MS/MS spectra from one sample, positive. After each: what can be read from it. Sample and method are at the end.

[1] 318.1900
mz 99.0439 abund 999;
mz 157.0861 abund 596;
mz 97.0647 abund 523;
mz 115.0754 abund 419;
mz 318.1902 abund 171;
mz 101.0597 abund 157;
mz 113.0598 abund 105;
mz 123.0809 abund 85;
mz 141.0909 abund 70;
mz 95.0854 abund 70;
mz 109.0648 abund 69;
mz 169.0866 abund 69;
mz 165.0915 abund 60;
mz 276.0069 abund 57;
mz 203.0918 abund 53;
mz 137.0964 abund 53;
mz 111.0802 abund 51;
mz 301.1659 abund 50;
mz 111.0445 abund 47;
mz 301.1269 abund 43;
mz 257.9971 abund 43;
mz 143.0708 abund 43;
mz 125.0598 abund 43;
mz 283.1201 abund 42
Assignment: C15H28NO6+; most likely C15H24O6 as [M+NH4]+. No structure assigned. RT 20.3 min.
Assigned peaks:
- 95.0854 C7H11+
- 97.0647 C6H9O+
- 99.0439 C5H7O2+
- 101.0597 C5H9O2+
- 109.0648 C7H9O+
- 111.0445 C6H7O2+
- 111.0802 C7H11O+
- 113.0598 C6H9O2+
- 115.0754 C6H11O2+
- 123.0809 C8H11O+
- 125.0598 C7H9O2+
- 137.0964 C9H13O+
- 141.0909 C8H13O2+
- 143.0708 C7H11O3+
- 157.0861 C8H13O3+
- 165.0915 C10H13O2+
- 169.0866 C9H13O3+
- 203.0918 C9H15O5+
- 301.1659 C15H25O6+ (loss of NH3)
- 318.1902 C15H28NO6+ precursor

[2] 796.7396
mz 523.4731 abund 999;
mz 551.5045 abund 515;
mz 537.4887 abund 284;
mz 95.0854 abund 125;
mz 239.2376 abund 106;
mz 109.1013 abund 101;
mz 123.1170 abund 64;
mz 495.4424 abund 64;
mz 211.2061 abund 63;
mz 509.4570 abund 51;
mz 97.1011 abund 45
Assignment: [M+NH4]+ of TG 46:0, C49H94O6 (rule-based lipid annotation). Sum composition; the individual chains are not resolved. RT 27.8 min.
Assigned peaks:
- 95.0854 C7H11+
- 97.1011 C7H13+
- 109.1013 C8H13+
- 123.1170 C9H15+
- 211.2061 C14H27O+
- 239.2376 C16H31O+
- 495.4424 C31H59O4+
- 509.4570 C32H61O4+
- 523.4731 C33H63O4+
- 537.4887 C34H65O4+
- 551.5045 C35H67O4+

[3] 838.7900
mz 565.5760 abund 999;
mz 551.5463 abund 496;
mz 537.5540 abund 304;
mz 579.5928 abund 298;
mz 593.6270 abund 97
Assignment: The ion is C52H104NO6+. Class: Glycerolipids. RT 28.6 min.
Assigned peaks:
- 593.6270 C40H81O2+

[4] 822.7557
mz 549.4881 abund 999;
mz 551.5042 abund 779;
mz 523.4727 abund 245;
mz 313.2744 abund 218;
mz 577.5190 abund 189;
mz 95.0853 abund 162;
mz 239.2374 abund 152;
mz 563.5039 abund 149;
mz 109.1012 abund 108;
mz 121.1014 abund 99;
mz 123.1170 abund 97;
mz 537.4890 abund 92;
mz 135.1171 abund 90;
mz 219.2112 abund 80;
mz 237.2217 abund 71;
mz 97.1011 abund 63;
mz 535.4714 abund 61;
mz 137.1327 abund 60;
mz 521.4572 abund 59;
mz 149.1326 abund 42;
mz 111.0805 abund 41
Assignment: Level 3: TG 48:1 | C51H96O6 | [M+NH4]+. RT 27.9 min.
Assigned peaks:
- 95.0853 C7H11+
- 97.1011 C7H13+
- 109.1012 C8H13+
- 111.0805 C7H11O+
- 121.1014 C9H13+
- 123.1170 C9H15+
- 135.1171 C10H15+
- 137.1327 C10H17+
- 149.1326 C11H17+
- 219.2112 C16H27+
- 237.2217 C16H29O+
- 239.2374 C16H31O+
- 313.2744 C19H37O3+
- 521.4572 C33H61O4+
- 523.4727 C33H63O4+
- 535.4714 C34H63O4+
- 537.4890 C34H65O4+
- 549.4881 C35H65O4+
- 551.5042 C35H67O4+
- 563.5039 C36H67O4+
- 577.5190 C37H69O4+

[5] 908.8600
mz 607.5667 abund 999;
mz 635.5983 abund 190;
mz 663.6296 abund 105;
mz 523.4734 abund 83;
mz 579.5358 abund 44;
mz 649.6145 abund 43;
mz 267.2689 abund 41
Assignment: Lipid: TG 54:0 (C57H110O6, [M+NH4]+). Only the total of carbons and double bonds is known. RT 30.5 min.
Assigned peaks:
- 267.2689 C18H35O+
- 523.4734 C33H63O4+
- 579.5358 C37H71O4+
- 607.5667 C39H75O4+
- 635.5983 C41H79O4+
- 649.6145 C42H81O4+
- 663.6296 C43H83O4+

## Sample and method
Mass spectrometer: LTQ Velos ETD
Run type: blank
Method: LC-MS/MS lipidomics positive mode
Project: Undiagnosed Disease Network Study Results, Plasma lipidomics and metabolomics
